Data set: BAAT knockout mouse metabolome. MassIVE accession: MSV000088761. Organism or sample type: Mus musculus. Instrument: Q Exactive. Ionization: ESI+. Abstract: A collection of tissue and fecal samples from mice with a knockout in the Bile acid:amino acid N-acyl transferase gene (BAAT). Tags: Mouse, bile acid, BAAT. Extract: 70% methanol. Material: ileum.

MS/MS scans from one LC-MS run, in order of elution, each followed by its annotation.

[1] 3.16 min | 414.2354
strong (>30%): 70.0652 [C4H8N+] 187.1079 [C8H15N2O3+] 414.2368 [C18H32N5O6+ precursor]
medium (5-30%): 72.0808 [C4H10N+] 84.0442 [C4H6NO+] 84.0807 [C5H10N+] 86.0964 [C5H12N+] 101.0709 [C4H9N2O+] 110.0716 [C5H8N3+] 110.0966 [C7H12N+] 127.0868 [C6H11N2O+] 129.1026 [C6H13N2O+] 155.0816 [C7H11N2O2+] 186.0872 [C7H12N3O3+] 243.1343 [C11H19N2O4+] 283.1393 [C12H19N4O4+]
weak (<5%): 55.0546 56.0497 69.0698 75.0554 82.0653 112.1122 116.0706 120.0807 125.1377 126.0916 129.0658 130.0864 137.1071 197.1279 215.1400 242.1496 [C11H20N3O3+] 260.1606 267.0118 308.1953 326.2061
Call: C18H32N5O6+; most likely C18H31N5O6 as [M+H]+. No structure assigned. Confidence 0.96.
Structure candidates for C18H31N5O6 [M+H]+, most likely first: 0.07 CCC(C)C(NC(=O)C(CCC(N)=O)NC(=O)CNC(=O)C1CCCN1)C(=O)O (in silico) | 0.03 CC(C)CC(NC(=O)C(CCC(N)=O)NC(=O)CNC(=O)C1CCCN1)C(=O)O (in silico) | 0.90 something else

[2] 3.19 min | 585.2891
strong (>30%): 70.0651 [C4H8N+] 127.0866 [C6H11N2O+] 155.0815 [C7H11N2O2+]
medium (5-30%): 72.0807 [C4H10N+] 84.0808 [C5H10N+] 86.0964 [C5H12N+] 110.0715 [C5H8N3+] 169.1336 [C9H17N2O+] 252.1342 [C12H18N3O3+] 323.2082 [C16H27N4O3+] 351.2015 438.2348 585.2865 [C25H41N6O10+ precursor]
weak (<5%): 51.0568 55.0546 84.0444 [C4H6NO+] 85.9225 98.0598 102.0549 112.0872 116.0705 120.0808 126.0550 129.1023 [C6H13N2O+] 136.0760 181.1349 195.1155 197.1291 321.8355 431.2120 454.5576 467.7633 528.4103
Call: C25H41N6O10+; most likely C25H40N6O10 as [M+H]+. No structure assigned. Likely class: Polypeptides. Confidence 0.96.
Structure candidates for C25H40N6O10 [M+H]+, most likely first: 0.21 CC(C)C(NC(=O)C1CCCN1C(=O)C1CCCN1C(=O)CN)C(=O)NC(CO)C(=O)NC(CCC(=O)O)C(=O)O (in silico) | 0.79 something else

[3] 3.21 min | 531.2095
strong (>30%): 136.0758 [C8H10NO+]
medium (5-30%): 70.0652 [C4H8N+] 72.0808 [C4H10N+] 84.0443 [C4H6NO+] 84.0807 [C5H10N+] 86.0964 [C5H12N+] 102.0549 [C4H8NO2+] 119.0493 [C8H7O+] 129.1023 [C6H13N2O+] 182.0812 [C9H12NO3+] 239.1031 [C11H15N2O4+] 265.1184 [C13H17N2O4+] 293.1133 [C14H17N2O5+] 350.1346 [C16H20N3O6+]
weak (<5%): 56.0497 60.0446 74.0601 88.0393 91.0687 101.0711 [C4H9N2O+] 110.0714 120.0807 123.0441 126.0920 127.0861 143.1180 [C7H15N2O+] 147.0440 147.1125 165.0546 [C9H9O3+] 169.0610 193.0973 202.0862 [C12H12NO2+] 220.0970 329.1451 363.1855 531.2062 [C25H31N4O9+ precursor]
Call: C25H31N4O9+; most likely C25H30N4O9 as [M+H]+. No structure assigned. Likely class: Polypeptides. Confidence 0.96.
Structure candidates for C25H30N4O9 [M+H]+, most likely first: 0.22 NC(Cc1ccc(O)cc1)C(=O)NC(CCC(=O)O)C(=O)NCC(=O)NC(Cc1ccc(O)cc1)C(=O)O (in silico) | 0.78 something else

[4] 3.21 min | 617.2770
strong (>30%): 70.0651 [C4H8N+] 84.0444 [C4H6NO+] 84.0808 [C5H10N+] 102.0549 [C4H8NO2+] 187.1078 [C8H15N2O3+] 342.1295 [C14H20N3O7+] 413.1662
medium (5-30%): 56.0498 [C3H6N+] 60.0446 [C2H6NO+] 72.0807 [C4H10N+] 74.0599 [C3H8NO+] 86.0965 [C5H12N+] 112.0393 [C5H6NO2+] 122.0604 [C7H8NO+] 129.1022 [C6H13N2O+] 130.0502 [C5H8NO3+] 150.0547 [C8H8NO2+] 167.0813 [C8H11N2O2+] 195.0765 [C9H11N2O3+] 199.0713 [C8H11N2O4+] 213.0869 [C9H13N2O4+] 241.0818 [C10H13N2O5+] 360.1391 431.1773 [C17H27N4O9+]
weak (<5%): 101.0712 110.0714 127.0383 129.0652 141.1030 155.0813 215.1384 258.1446 316.1150 324.1193 [C14H18N3O6+] 434.9045 508.7257
Call: C25H41N6O12+; most likely C25H40N6O12 as [M+H]+. No structure assigned. Likely class: Polypeptides. Confidence 0.96.
Structure candidates for C25H40N6O12 [M+H]+, most likely first: 0.12 CC(=O)NC(CO)C(=O)NC(CCC(=O)O)C(=O)NC(C(=O)NC(C)C(=O)N1CCCC1C(=O)NC(C)C(=O)O)C(C)O (in silico) | 0.88 something else

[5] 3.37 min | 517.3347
strong (>30%): 70.0652 [C4H8N+] 84.0808 [C5H10N+] 86.0964 [C5H12N+] 129.1022 [C6H13N2O+] 173.1285 [C8H17N2O2+] 204.1343 [C8H18N3O3+] 517.3348 [C23H45N6O7+ precursor]
medium (5-30%): 60.0446 [C2H6NO+] 69.0700 [C5H9+] 72.0807 [C4H10N+] 84.0444 [C4H6NO+] 87.0554 [C3H7N2O+] 110.0714 [C5H8N3+] 130.0867 [C6H12NO2+] 147.1127 [C6H15N2O2+] 186.1238 [C8H16N3O2+] 201.1230 [C9H17N2O3+] 317.2172
weak (<5%): 56.0497 74.0599 101.0708 101.1075 102.0547 [C4H8NO2+] 120.0814 128.1073 129.0653 143.1180 169.0607 169.1337 186.0876 187.1077 [C8H15N2O3+] 197.1285 285.1563 464.4658 477.1866 494.9196
Call: C23H45N6O7+; most likely C23H44N6O7 as [M+H]+. No structure assigned. Likely class: Polypeptides. Confidence 0.95.

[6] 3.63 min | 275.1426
strong (>30%): 275.1422 [C12H23N2O3S+ precursor]
medium (5-30%): 56.0497 [C3H6N+] 58.9952 [C2H3S+] 67.0543 [C5H7+] 86.0058 [C3H4NS+] 86.9898 [C3H3OS+] 93.0698 [C7H9+] 97.0106 [C5H5S+] 109.1012 [C8H13+] 132.0114 [C4H6NO2S+] 135.0805 [C9H11O+] 151.0576 [C9H11S+] 154.1227 [C9H16NO+] 169.0682 [C9H13OS+] 195.0839 [C11H15OS+] 212.1104 [C11H18NOS+] 229.1369 [C11H21N2OS+] 230.1205 [C11H20NO2S+] 258.1154 [C12H20NO3S+]
weak (<5%): 69.0699 [C5H9+] 76.0215 [C2H6NS+] 79.0541 [C6H7+] 81.0699 [C6H9+] 86.0964 [C5H12N+] 91.0660 95.0854 [C7H11+] 97.0647 [C6H9O+] 105.0003 [C3H5O2S+] 107.0855 [C8H11+] 119.0854 [C9H11+] 125.0417 [C7H9S+] 137.0960 [C9H13O+] 141.0734 [C8H13S+] 171.1495 [C9H19N2O+] 177.0726 [C11H13S+] 186.0951 [C9H16NOS+]
Call: C12H23N2O3S+; most likely C12H22N2O3S as [M+H]+. No structure assigned. Likely class: Carboxylic acids and derivatives. Confidence 0.80.
Structure candidates for C12H22N2O3S [M+H]+, most likely first: 0.13 NC(=O)CCCCCCCC1NC(C(=O)O)CS1 (in silico) | 0.87 something else

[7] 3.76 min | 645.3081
strong (>30%): 70.0651 [C4H8N+] 102.0550 [C4H8NO2+] 215.1391 [C10H19N2O3+] 342.1289 413.1664
medium (5-30%): 56.0497 [C3H6N+] 60.0446 [C2H6NO+] 72.0808 [C4H10N+] 74.0600 [C3H8NO+] 84.0443 [C4H6NO+] 84.0808 [C5H10N+] 86.0964 [C5H12N+] 110.0714 [C5H8N3+] 112.0394 [C5H6NO2+] 129.1025 [C6H13N2O+] 130.0502 [C5H8NO3+] 150.0551 [C8H8NO2+] 167.0816 [C8H11N2O2+] 195.0765 [C9H11N2O3+] 213.0865 [C9H13N2O4+] 241.0817 [C10H13N2O5+] 360.1403 [C14H22N3O8+]
weak (<5%): 104.0529 120.0808 122.0600 127.0867 129.0669 136.0756 141.0656 155.0808 199.0707 259.0945 286.1757 324.1180 342.1667 431.1774 [C17H27N4O9+]
Call: C27H45N6O12+; most likely C27H44N6O12 as [M+H]+. No structure assigned. Likely class: Polypeptides. Confidence 0.90.

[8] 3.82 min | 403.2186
strong (>30%): 72.0808 [C4H10N+] 86.0964 [C5H12N+] 129.1023 [C6H13N2O+] 157.0972 [C7H13N2O2+] 247.1289 [C10H19N2O5+]
medium (5-30%): 55.0545 [C4H7+] 70.0651 [C4H8N+] 88.0393 [C3H6NO2+] 132.1021 [C6H14NO2+] 141.1023 [C7H13N2O+] 143.1181 [C7H15N2O+] 145.0973 [C6H13N2O2+] 166.0865 [C9H12NO2+] 173.0921 [C7H13N2O3+] 187.1075 [C8H15N2O3+] 201.1236 [C9H17N2O3+] 212.0923 [C10H14NO4+] 229.1180 [C10H17N2O4+] 231.1700 [C11H23N2O3+] 272.1242 [C11H18N3O5+]
weak (<5%): 69.0701 [C5H9+] 74.0601 [C3H8NO+] 84.0442 84.0805 101.0709 [C4H9N2O+] 110.0237 113.1077 138.0918 183.1125 203.1386 227.1005 233.1498 254.1503 272.1552 286.1753 385.2060
Call: C17H31N4O7+; most likely C17H30N4O7 as [M+H]+. No structure assigned. Likely class: Polypeptides. Confidence 0.98.

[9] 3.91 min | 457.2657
strong (>30%): 70.0651 [C4H8N+]
medium (5-30%): 72.0808 [C4H10N+] 84.0444 [C4H6NO+] 84.0807 [C5H10N+] 86.0964 [C5H12N+] 169.1335 [C9H17N2O+] 197.1287 [C10H17N2O2+] 243.1332 [C11H19N2O4+] 326.1720 [C15H24N3O5+] 457.2664 [C21H37N4O7+ precursor]
weak (<5%): 79.9118 102.0549 120.0810 129.0665 129.1015 132.1020 135.1030 136.0748 137.9396 151.0081 199.1078 229.1190 229.1529 245.1124 261.1443 [C11H21N2O5+]
Call: C21H37N4O7+; most likely C21H36N4O7 as [M+H]+. No structure assigned. Confidence 0.98.

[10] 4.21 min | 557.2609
strong (>30%): 136.0757 [C8H10NO+] 329.1497 [C18H21N2O4+]
medium (5-30%): 70.0651 [C4H8N+] 72.0808 [C4H10N+] 84.0443 [C4H6NO+] 84.0808 [C5H10N+] 86.0963 [C5H12N+] 91.0542 [C7H7+] 102.0550 [C4H8NO2+] 119.0490 [C8H7O+] 120.0808 [C8H10N+] 129.1019 [C6H13N2O+] 183.1126 [C9H15N2O2+] 201.1233 [C9H17N2O3+] 229.1187 [C10H17N2O4+]
weak (<5%): 55.0544 56.0497 83.0780 95.8998 110.0713 127.0862 138.0915 155.0811 156.1017 157.0866 166.0859 [C9H12NO2+] 211.1079 392.1813 455.1826 547.9122
Call: C28H37N4O8+; most likely C28H36N4O8 as [M+H]+. No structure assigned. Likely class: Polypeptides. Confidence 0.98.
Structure candidates for C28H36N4O8 [M+H]+, most likely first: 0.20 CC(C)C(NC(=O)C(N)CCC(=O)O)C(=O)NC(Cc1ccc(O)cc1)C(=O)NC(Cc1ccccc1)C(=O)O (in silico) | 0.80 something else

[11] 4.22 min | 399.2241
strong (>30%): 86.0964 [C5H12N+]
medium (5-30%): 70.0651 [C4H8N+] 114.0551 [C5H8NO2+] 116.0707 [C5H10NO2+] 143.1180 [C7H15N2O+] 229.1541 [C11H21N2O3+] 256.1657 [C12H22N3O3+] 284.1609 [C13H22N3O4+]
weak (<5%): 72.0808 86.0600 91.0694 171.0755 214.1175
Call: C18H31N4O6+; most likely C18H30N4O6 as [M+H]+. No structure assigned. Likely class: Polypeptides. Confidence 0.99.

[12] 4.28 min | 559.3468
strong (>30%): 86.0964 [C5H12N+]
medium (5-30%): 60.0446 [C2H6NO+] 69.0700 [C5H9+] 70.0652 [C4H8N+] 72.0807 [C4H10N+] 171.1126 [C8H15N2O2+] 269.1599 297.1556 [C13H21N4O4+] 315.1670 [C13H23N4O5+] 400.2544 [C18H34N5O5+] 410.2400 [C19H32N5O5+] 428.2499 [C19H34N5O6+] 559.3455 [C25H47N6O8+ precursor]
weak (<5%): 61.0213 84.0807 115.0504 118.0869 120.0808 143.1174 145.0609 154.1588 155.1185 [C8H15N2O+] 173.1294 [C8H17N2O2+] 184.0719 201.1232 [C9H17N2O3+] 202.0818 [C7H12N3O4+] 216.8913 228.1340 [C10H18N3O3+] 240.1327 287.1698 293.8132 353.2170 373.7140 382.2469
Call: C25H47N6O8+; most likely C25H46N6O8 as [M+H]+. No structure assigned. Confidence 0.97.

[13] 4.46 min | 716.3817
strong (>30%): 86.0964 [C5H12N+]
medium (5-30%): 70.0651 [C4H8N+] 185.0552 [C7H9N2O4+] 185.1286 [C9H17N2O2+] 231.0611 [C8H11N2O6+] 344.1446 415.1823 486.2188 [C20H32N5O9+] 599.3042
weak (<5%): 69.0701 72.0810 [C4H10N+] 84.0444 84.0810 [C5H10N+] 88.0395 91.0698 115.0872 120.0814 129.1024 141.0658 143.0816 157.1342 [C8H17N2O+] 183.1501 201.1240 203.0669 256.1649 258.1085 300.1559 302.0995 316.1507 371.1916 373.1353 458.2264 468.2114 483.2441 571.3073 581.2977
Call: C31H54N7O12+; most likely C31H53N7O12 as [M+H]+. No structure assigned. Confidence 0.95.

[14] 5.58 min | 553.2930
strong (>30%): 85.0284 [C4H5O2+] 553.2930 [C26H46N2NaO7S+ precursor]
medium (5-30%): 60.0810 [C3H10N+] 67.0543 [C5H7+] 79.0542 [C6H7+] 81.0698 [C6H9+] 84.0806 [C5H10N+] 91.0541 [C7H7+] 105.0698 [C8H9+] 117.0698 [C9H9+] 122.0268 [C3H8NO2S+] 130.0861 [C6H12NO2+] 131.0855 [C10H11+] 144.1017 [C7H14NO2+]
weak (<5%): 58.0653 109.0810 119.0857 [C9H11+] 197.9956 331.1912 [C15H32NaO4S+]
Call: The ion is C26H46N2NaO7S+. This ion alone may not settle the call. Confidence 0.95.

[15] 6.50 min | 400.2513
strong (>30%): 400.2511 [C21H38NO4S+ precursor]
medium (5-30%): 55.0545 [C4H7+] 56.0496 [C3H6N+] 58.9952 [C2H3S+] 67.0543 [C5H7+] 69.0700 [C5H9+] 76.0215 [C2H6NS+] 79.0542 [C6H7+] 81.0698 [C6H9+] 86.0057 [C3H4NS+] 87.0263 [C4H7S+] 93.0700 [C7H9+] 95.0855 [C7H11+] 97.0108 [C5H5S+] 107.0854 [C8H11+] 109.1010 [C8H13+] 121.1011 [C9H13+] 135.1167 [C10H15+] 336.2336 354.2463 [C20H36NO2S+] 382.2411 [C21H36NO3S+]
weak (<5%): 83.0855 [C6H11+] 86.9897 [C3H3OS+] 88.0212 [C3H6NS+] 91.0542 [C7H7+] 91.0692 101.0421 [C5H9S+] 105.0693 [C8H9+] 116.0529 [C5H10NS+] 119.0854 [C9H11+] 123.1167 [C9H15+] 131.0853 [C10H11+] 132.0116 [C4H6NO2S+] 147.1169 [C11H15+] 278.2485 [C18H32NO+] 296.2580 [C18H34NO2+]
Call: The ion is C21H38NO4S+. Confidence 0.98.

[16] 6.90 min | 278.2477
strong (>30%): 67.0543 [C5H7+] 81.0699 [C6H9+] 95.0855 [C7H11+] 109.1014 [C8H13+] 243.2107 [C18H27+] 261.2213 [C18H29O+] 278.2478 [C18H32NO+ precursor]
medium (5-30%): 55.0544 [C4H7+] 57.0701 [C4H9+] 69.0698 [C5H9+] 79.0541 [C6H7+] 83.0855 [C6H11+] 84.0808 [C5H10N+] 93.0698 [C7H9+] 101.0504 105.0699 [C8H9+] 107.0854 [C8H11+] 109.0647 [C7H9O+] 115.9641 117.0696 [C9H9+] 121.1011 [C9H13+] 121.8374 123.1169 [C9H15+] 131.0851 [C10H11+] 133.1012 [C10H13+] 133.9743 135.1170 [C10H15+] 137.1319 [C10H17+] 145.1010 [C11H13+] 149.1321 [C11H17+] 151.1483 [C11H19+] 163.1481 [C12H19+] 173.1328 177.1640 [C13H21+] 201.1627 263.0290
Call: The ion is C18H32NO+. Confidence 0.98.

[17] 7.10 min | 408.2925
strong (>30%): 81.0698 [C6H9+] 93.0699 [C7H9+] 95.0854 [C7H11+] 121.1013 [C9H13+] 136.0429 [C4H10NO2S+]
medium (5-30%): 58.9954 [C2H3S+] 67.0546 [C5H7+] 69.0702 [C5H9+] 76.0219 [C2H6NS+] 79.0545 [C6H7+] 86.9902 [C3H3OS+] 88.0219 [C3H6NS+] 97.1013 [C7H13+] 107.0856 [C8H11+] 109.1012 [C8H13+] 111.1171 [C8H15+] 119.0165 [C4H7O2S+] 119.0856 [C9H11+] 123.1172 [C9H15+] 135.1173 [C10H15+] 137.1328 [C10H17+] 149.1330 [C11H17+] 163.1493
weak (<5%): 91.0546 [C7H7+] 99.0656 105.0707 [C8H9+] 147.1175 [C11H15+] 178.1390 338.9972
Call: C24H42NO2S+; most likely C24H41NO2S as [M+H]+. No structure assigned. Confidence 0.98.
Structure candidates for C24H41NO2S [M+H]+, most likely first: 0.37 COC(=O)C(N)CSCC=C(C)CCC=C(C)CCC=C(C)CCC=C(C)C | 0.04 COC(=O)C(CS)NCC=C(C)CCC=C(C)CCC=C(C)CCC=C(C)C | 0.03 COC(=O)C(N)CSC(C=C(C)CCC=C(C)C)CC=C(C)CCC=C(C)C | 0.56 something else

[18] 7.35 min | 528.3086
strong (>30%): 387.2889 [C25H39O3+]
medium (5-30%): 55.0546 [C4H7+] 57.0339 [C3H5O+] 67.0545 [C5H7+] 79.0544 [C6H7+] 81.0701 [C6H9+] 88.0393 [C3H6NO2+] 91.0544 [C7H7+] 93.0701 [C7H9+] 95.0855 [C7H11+] 98.9841 [H4O4P+] 104.1072 [C5H14NO+] 105.0702 [C8H9+] 117.0701 [C9H9+] 119.0856 [C9H11+] 121.1018 [C9H13+] 144.1195 184.0739 [C5H15NO4P+] 342.3071
Call: The ion is C27H47NO7P+. Likely class: Glycerophospholipids. Confidence 0.99.
